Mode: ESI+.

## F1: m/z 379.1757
379.1754 100 C20H27O7+ precursor
113.0598 90 C6H9O2+
361.1655 86 C20H25O6+ (loss of H2O)
124.1122 70
315.1596 69 C19H23O4+ (loss of CH2O2 + H2O)
343.1543 49 C20H23O5+ (loss of 2 H2O)
301.1442 47 C18H21O4+ (loss of C2H6O3)
81.0701 45 C6H9+
333.1701 44 C19H25O5+ (loss of CH2O2)
107.0856 44 C8H11+
255.1385 42 C17H19O2+
269.1543 41 C18H21O2+
89.0599 40 C4H9O2+
283.1335 40 C18H19O3+ (loss of C2H8O4)
171.1168 38 C13H15+
343.1914 36
273.1490 36 C17H21O3+
241.1224 36 C16H17O2+
Interpretation: Ion C20H27O7+, likely [M+H]+ of C20H26O7; structure open. (p = 0.95). tR 396 s.

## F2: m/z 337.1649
337.1648 100 C18H25O6+ precursor
319.1549 84 C18H23O5+ (loss of H2O)
273.1490 71 C17H21O3+ (loss of CH2O2 + H2O)
301.1440 55 C18H21O4+ (loss of 2 H2O)
231.1383 53 C15H19O2+
259.1331 51 C16H19O3+ (loss of C2H6O3)
291.1595 51 C17H23O4+ (loss of CH2O2)
119.0856 44 C9H11+
245.1540 43 C16H21O2+ (loss of C2H4O4)
171.1169 42 C13H15+
203.1070 41 C13H15O2+
145.1012 40 C11H13+
161.0965 38 C11H13O+
217.1226 38 C14H17O2+
157.1013 37 C12H13+
175.1118 37 C12H15O+
133.1014 37 C10H13+
213.1281 35 C15H17O+
Interpretation: Composition C18H25O6+; not identified further. (p = 1.00). tR 397 s.

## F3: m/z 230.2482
230.2482 100 C14H32NO+ precursor
212.2375 56 C14H30N+ (loss of H2O)
212.1648 40
166.1593 11
149.1327 9
83.0858 6 C6H11+
97.1013 4 C7H13+
167.1432 3
184.1698 3
93.0700 3
81.0701 2 C6H9+
107.0856 2
194.1539 2
109.1013 2
110.1048 2
195.1384 2
Interpretation: Ion C14H32NO+, likely [M+H]+ of C14H31NO; structure open. (p = 0.90). tR 398 s.

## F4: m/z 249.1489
249.1483 100 C15H21O3+ precursor
231.1379 19 C15H19O2+ (loss of H2O)
207.1382 18 C13H19O2+ (loss of C2H2O)
123.0442 17 C7H7O2+
189.0911 12 C12H13O2+ (loss of C3H8O)
189.1274 12 C13H17O+ (loss of C2H4O2)
119.0857 10 C9H11+
203.1435 10 C14H19O+ (loss of CH2O2)
213.1277 10 C15H17O+ (loss of 2 H2O)
203.1068 10 C13H15O2+ (loss of C2H6O)
161.0963 10 C11H13O+ (loss of C4H8O2)
231.1012 10
147.0806 9 C10H11O+
175.0755 9 C11H11O2+ (loss of C4H10O)
208.0757 8
193.0860 8 C11H13O3+ (loss of C4H8)
145.1014 8 C11H13+
157.1015 8 C12H13+ (loss of C3H8O3)
Interpretation: Composition C15H21O3+; not identified further. (p = 1.00). tR 400 s.

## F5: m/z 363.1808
363.1812 100 C20H27O6+ precursor
345.1703 78 C20H25O5+ (loss of H2O)
299.1646 54 C19H23O3+ (loss of CH2O2 + H2O)
327.1593 43 C20H23O4+ (loss of 2 H2O)
317.1754 42 C19H25O4+ (loss of CH2O2)
220.0974 39
257.1536 36 C17H21O2+
285.1491 34 C18H21O3+ (loss of C2H6O3)
271.1698 27 C18H23O2+ (loss of C2H4O4)
281.1538 26 C19H21O2+ (loss of CH6O4)
119.0858 26 C9H11+
171.1167 26 C13H15+
109.0649 26 C7H9O+
303.1609 24
187.1116 24 C13H15O+
135.0805 23 C9H11O+
159.1167 23 C12H15+
157.1013 23 C12H13+
Interpretation: Ion C20H27O6+, likely [M+H]+ of C20H26O6; structure open. (p = 0.93). tR 400 s.

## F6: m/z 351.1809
333.1701 100 C19H25O5+ (loss of H2O)
351.1807 79 C19H27O6+ precursor
287.1646 63 C18H23O3+ (loss of CH2O2 + H2O)
315.1591 61 C19H23O4+ (loss of 2 H2O)
223.0894 58
119.0857 54 C9H11+
159.1169 45 C12H15+
107.0857 43 C8H11+
273.1491 39 C17H21O3+ (loss of C2H6O3)
305.1755 39 C18H25O4+ (loss of CH2O2)
145.1013 38 C11H13+
157.1013 37 C12H13+
245.1539 37 C16H21O2+
259.1334 36 C16H19O3+ (loss of C3H8O3)
93.0701 36 C7H9+
217.1228 36 C14H17O2+
291.1223 35 C16H19O5+ (loss of C3H8O)
259.1696 34 C17H23O2+ (loss of C2H4O4)
Interpretation: Ion C19H27O6+, likely [M+H]+ of C19H26O6; structure open. (p = 0.90). tR 401 s.

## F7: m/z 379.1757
379.1750 100 C20H27O7+ precursor
361.1653 82 C20H25O6+ (loss of H2O)
315.1594 58 C19H23O4+ (loss of CH2O2 + H2O)
343.1541 44 C20H23O5+ (loss of 2 H2O)
301.1441 41 C18H21O4+ (loss of C2H6O3)
255.1378 39 C17H19O2+
333.1711 36 C19H25O5+ (loss of CH2O2)
145.1015 36 C11H13+
107.0858 35 C8H11+
171.1168 34 C13H15+
269.1542 34 C18H21O2+
157.1014 32 C12H13+
273.1486 31 C17H21O3+
241.1229 31 C16H17O2+
133.1012 31 C10H13+
113.0598 30 C6H9O2+
119.0857 30 C9H11+
319.1552 30 C18H23O5+ (loss of C2H4O2)
Interpretation: Ion C20H27O7+, likely [M+H]+ of C20H26O7; structure open. (p = 0.91). tR 402 s.

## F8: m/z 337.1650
145.0862 100 C7H13O3+
89.0599 77 C4H9O2+
319.1548 61 C18H23O5+ (loss of H2O)
337.1644 60 C18H25O6+ precursor
273.1489 54 C17H21O3+ (loss of CH2O2 + H2O)
259.1336 35 C16H19O3+ (loss of C2H6O3)
291.1600 35 C17H23O4+ (loss of CH2O2)
245.1539 33 C16H21O2+ (loss of C2H4O4)
231.1382 33 C15H19O2+
133.0862 33 C6H13O3+
301.1440 33 C18H21O4+ (loss of 2 H2O)
87.0443 32 C4H7O2+
83.0858 29 C6H11+
217.1225 29 C14H17O2+
119.0857 29 C9H11+
171.1168 29 C13H15+
185.1328 26 C14H17+
145.1013 26 C11H13+
Interpretation: Ion C18H25O6+, likely [M+H]+ of C18H24O6; structure open. (p = 0.94). tR 403 s.

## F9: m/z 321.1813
289.1551 100 C16H21N2O3+ (loss of CH4O)
150.0552 62 C8H8NO2+
272.1286 55 C16H18NO3+ (loss of CH7NO)
122.0602 33 C7H8NO+
138.0915 31 C8H12NO+
164.0708 23 C9H10NO2+
304.1548 20 C17H22NO4+ (loss of NH3)
244.1337 18 C15H18NO2+ (loss of C2H7NO2)
140.1072 17 C8H14NO+
97.0650 16 C6H9O+
230.1180 16 C14H16NO2+ (loss of C3H9NO2)
108.0445 13 C6H6NO+
215.1281 12 C11H19O4+
303.1611 11
152.0708 9 C8H10NO2+
95.0857 7 C7H11+
257.1539 7
275.1646 7
Interpretation: Composition C17H25N2O4+; not identified further. (p = 0.93). tR 403 s.

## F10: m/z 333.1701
333.1700 100 C19H25O5+ precursor
315.1598 71 C19H23O4+ (loss of H2O)
287.1649 60 C18H23O3+ (loss of CH2O2)
269.1544 49 C18H21O2+ (loss of CH2O2 + H2O)
249.1349 46
107.0858 32 C8H11+
145.1013 32 C11H13+
159.1173 31 C12H15+
255.1383 30 C17H19O2+ (loss of C2H6O3)
157.1012 30 C12H13+
171.1169 30 C13H15+
227.1436 29 C16H19O+
315.1961 29
81.0702 27 C6H9+
315.1234 27
248.1319 27
273.1495 27 C17H21O3+ (loss of C2H4O2)
169.1023 26 C13H13+
Interpretation: Composition C19H25O5+; not identified further. (p = 1.00). tR 406 s.

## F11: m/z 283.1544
181.0863 100 C10H13O3+
221.1174 93 C13H17O3+ (loss of C2H6O2)
223.1326 92 C13H19O3+ (loss of C2H4O2)
189.0913 76 C12H13O2+ (loss of C3H10O3)
265.1441 76 C15H21O4+ (loss of H2O)
205.0862 74 C12H13O3+ (loss of C3H10O2)
205.1225 67 C13H17O2+ (loss of C2H6O3)
107.0856 65 C8H11+
237.1115 61 C13H17O4+ (loss of C2H6O)
173.0600 56
113.0598 56 C6H9O2+
161.0963 56 C11H13O+
215.1434 54
219.1382 50 C14H19O2+ (loss of CH2O2 + H2O)
247.1330 48 C15H19O3+ (loss of 2 H2O)
123.0806 45 C8H11O+
177.0913 45 C11H13O2+
188.0835 43 C12H12O2+•
Interpretation: Composition C15H23O5+; not identified further. (p = 1.00). tR 407 s.

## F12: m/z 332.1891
248.1320 100 C11H22NO3S+ (loss of C5H8O)
202.1263 51 C10H20NOS+
169.1048 45 C10H17S+
167.0892 27 C10H15S+
184.1156 26 C10H18NS+
198.1491 24 C11H20NO2+
332.1889 21 C16H30NO4S+ precursor
296.1683 19 C16H26NO2S+ (loss of 2 H2O)
127.0579 15 C7H11S+
270.1886 13 C15H28NOS+ (loss of CH2O3)
186.1312 12 C10H20NS+
102.0915 9 C5H12NO+
251.0912 8
314.1789 8 C16H28NO3S+ (loss of H2O)
93.0701 8 C7H9+
283.1177 6
107.0859 6 C8H11+
133.1015 6 C10H13+
Interpretation: Ion C16H30NO4S+, likely [M+H]+ of C16H29NO4S; structure open. (p = 0.90). tR 408 s.

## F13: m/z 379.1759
379.1754 100 C20H27O7+ precursor
361.1655 82 C20H25O6+ (loss of H2O)
315.1597 65 C19H23O4+ (loss of CH2O2 + H2O)
333.1704 52 C19H25O5+ (loss of CH2O2)
107.0857 44 C8H11+
301.1439 44 C18H21O4+ (loss of C2H6O3)
119.0856 42 C9H11+
255.1387 41 C17H19O2+
145.1012 39 C11H13+
343.1542 39 C20H23O5+ (loss of 2 H2O)
269.1541 37 C18H21O2+
171.1169 35 C13H15+
297.1489 34 C19H21O3+ (loss of CH6O4)
287.1647 34 C18H23O3+ (loss of C2H4O4)
319.1547 34 C18H23O5+ (loss of C2H4O2)
227.1076 33 C15H15O2+
81.0701 33 C6H9+
133.1014 33 C10H13+
Interpretation: Ion C20H27O7+, likely [M+H]+ of C20H26O7; structure open. (p = 0.95). tR 408 s.

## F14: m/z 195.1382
137.0963 100 C9H13O+ (loss of C3H6O)
121.1013 82 C9H13+ (loss of C3H6O2)
177.1276 46 C12H17O+ (loss of H2O)
195.1380 44 C12H19O2+ precursor
149.1327 31 C11H17+ (loss of CH2O2)
107.0857 27 C8H11+ (loss of C4H8O2)
135.1170 26 C10H15+ (loss of C2H4O2)
93.0700 22 C7H9+
119.0857 19 C9H11+ (loss of C3H8O2)
135.0806 17 C9H11O+ (loss of C3H8O)
111.0806 15 C7H11O+ (loss of C5H8O)
109.1014 12 C8H13+ (loss of C4H6O2)
159.1170 11 C12H15+ (loss of 2 H2O)
85.0650 10 C5H9O+
149.0964 8 C10H13O+ (loss of C2H6O)
121.0649 7 C8H9O+ (loss of C4H10O)
81.0702 7 C6H9+
89.0599 7
Interpretation: Composition C12H19O2+; not identified further. (p = 1.00). tR 409 s.

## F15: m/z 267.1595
151.0756 100 C9H11O2+
267.1592 98 C15H23O4+ precursor
249.1489 60 C15H21O3+ (loss of H2O)
193.0862 57 C11H13O3+ (loss of C4H10O)
189.1276 38 C13H17O+ (loss of C2H6O3)
211.0967 34 C11H15O4+ (loss of C4H8)
235.1331 25 C14H19O3+ (loss of CH4O)
207.1380 16 C13H19O2+ (loss of C2H4O2)
231.1385 15 C15H19O2+ (loss of 2 H2O)
119.0857 15 C9H11+
123.0806 12 C8H11O+
161.0962 11 C11H13O+
133.1014 11 C10H13+
165.0912 10 C10H13O2+
147.0807 10 C10H11O+
163.0756 10 C10H11O2+
81.0701 9 C6H9+
171.1170 9 C13H15+ (loss of C2H8O4)
Interpretation: Ion C15H23O4+, likely [M+H]+ of C15H22O4; structure open. (p = 0.79). tR 412 s.

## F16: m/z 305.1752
305.1753 100 C18H25O4+ precursor
287.1649 47 C18H23O3+ (loss of H2O)
231.1018 32 C14H15O3+ (loss of C4H10O)
189.0912 30 C12H13O2+
227.1434 29 C16H19O+ (loss of C2H6O3)
245.1543 28 C16H21O2+ (loss of C2H4O2)
151.0757 19 C9H11O2+
269.1542 19 C18H21O2+ (loss of 2 H2O)
95.0856 16 C7H11+
109.1014 16 C8H13+
259.1699 14 C17H23O2+ (loss of CH2O2)
159.1172 13 C12H15+
287.1295 13
107.0858 12 C8H11+
241.1591 12 C17H21O+ (loss of CH2O2 + H2O)
157.1014 12 C12H13+
81.0702 12 C6H9+
171.1170 12 C13H15+
Interpretation: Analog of parthenolide (C=C1C(=O)OC2C1CCC(C)=CCCC1(C)OC21); mass difference +56.0262, +C3H4O. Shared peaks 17, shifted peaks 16. Likely C18H24O4, observed as [M+H]+. The link is tentative. tR 412 s.

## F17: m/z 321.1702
321.1704 100 C18H25O5+ precursor
303.1598 78 C18H23O4+ (loss of H2O)
257.1540 48 C17H21O2+ (loss of CH2O2 + H2O)
285.1491 41 C18H21O3+ (loss of 2 H2O)
275.1648 41 C17H23O3+ (loss of CH2O2)
243.1383 31 C16H19O2+ (loss of C2H6O3)
145.1015 30 C11H13+
261.1492 30 C16H21O3+ (loss of C2H4O2)
159.1171 24 C12H15+
123.0805 24 C8H11O+
201.1275 24 C14H17O+
215.1436 24 C15H19O+
173.1326 24 C13H17+
175.1120 23 C12H15O+
133.1013 23 C10H13+
157.1016 22 C12H13+
171.1171 22 C13H15+
119.0857 22 C9H11+
Interpretation: Ion C18H25O5+, likely [M+H]+ of C18H24O5; structure open. (p = 0.88). tR 412 s.

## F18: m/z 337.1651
337.1646 100 C18H25O6+ precursor
319.1546 87 C18H23O5+ (loss of H2O)
273.1490 68 C17H21O3+ (loss of CH2O2 + H2O)
291.1598 53 C17H23O4+ (loss of CH2O2)
231.1383 50 C15H19O2+
259.1328 48 C16H19O3+ (loss of C2H6O3)
301.1440 48 C18H21O4+ (loss of 2 H2O)
145.0862 48 C7H13O3+
159.1171 40 C12H15+
109.1013 40 C8H13+
119.0857 39 C9H11+
107.0857 38 C8H11+
245.1540 38 C16H21O2+ (loss of C2H4O4)
171.1170 36 C13H15+
145.1014 35 C11H13+
109.0650 34 C7H9O+
161.0962 33 C11H13O+
217.1229 33 C14H17O2+
Interpretation: Ion C18H25O6+, likely [M+H]+ of C18H24O6; structure open. (p = 0.95). tR 413 s.

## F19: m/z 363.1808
363.1802 100 C20H27O6+ precursor
345.1702 83 C20H25O5+ (loss of H2O)
299.1650 62 C19H23O3+ (loss of CH2O2 + H2O)
317.1756 55 C19H25O4+ (loss of CH2O2)
327.1599 53 C20H23O4+ (loss of 2 H2O)
285.1492 35 C18H21O3+ (loss of C2H6O3)
171.1171 33 C13H15+
257.1544 32 C17H21O2+
303.1605 31 C18H23O4+ (loss of C2H4O2)
157.1014 31 C12H13+
119.0856 31 C9H11+
107.0857 30 C8H11+
243.1382 30 C16H19O2+
271.1683 30
109.0650 29 C7H9O+
81.0701 28 C6H9+
93.0699 28 C7H9+
133.1014 27 C10H13+
Interpretation: Ion C20H27O6+, likely [M+H]+ of C20H26O6; structure open. (p = 0.93). tR 413 s.

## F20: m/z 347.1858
347.1863 100 C20H27O5+ precursor
329.1757 65 C20H25O4+ (loss of H2O)
283.1699 47 C19H23O2+ (loss of CH2O2 + H2O)
283.1076 43
301.1804 39 C19H25O3+ (loss of CH2O2)
241.0976 34
311.1651 34 C20H23O3+ (loss of 2 H2O)
133.1014 30 C10H13+
301.1445 29 C18H21O4+ (loss of C2H6O)
119.0858 27 C9H11+
269.1544 25 C18H21O2+ (loss of C2H6O3)
329.1391 25
227.1066 25 C15H15O2+
105.0700 25 C8H9+
107.0857 23 C8H11+
159.1173 22 C12H15+
171.1170 22 C13H15+
93.0701 22 C7H9+
Interpretation: Composition C20H27O5+; not identified further. (p = 1.00). tR 415 s.

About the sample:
Source given for the study: environmental samples
Instrument: Q Exactive
Study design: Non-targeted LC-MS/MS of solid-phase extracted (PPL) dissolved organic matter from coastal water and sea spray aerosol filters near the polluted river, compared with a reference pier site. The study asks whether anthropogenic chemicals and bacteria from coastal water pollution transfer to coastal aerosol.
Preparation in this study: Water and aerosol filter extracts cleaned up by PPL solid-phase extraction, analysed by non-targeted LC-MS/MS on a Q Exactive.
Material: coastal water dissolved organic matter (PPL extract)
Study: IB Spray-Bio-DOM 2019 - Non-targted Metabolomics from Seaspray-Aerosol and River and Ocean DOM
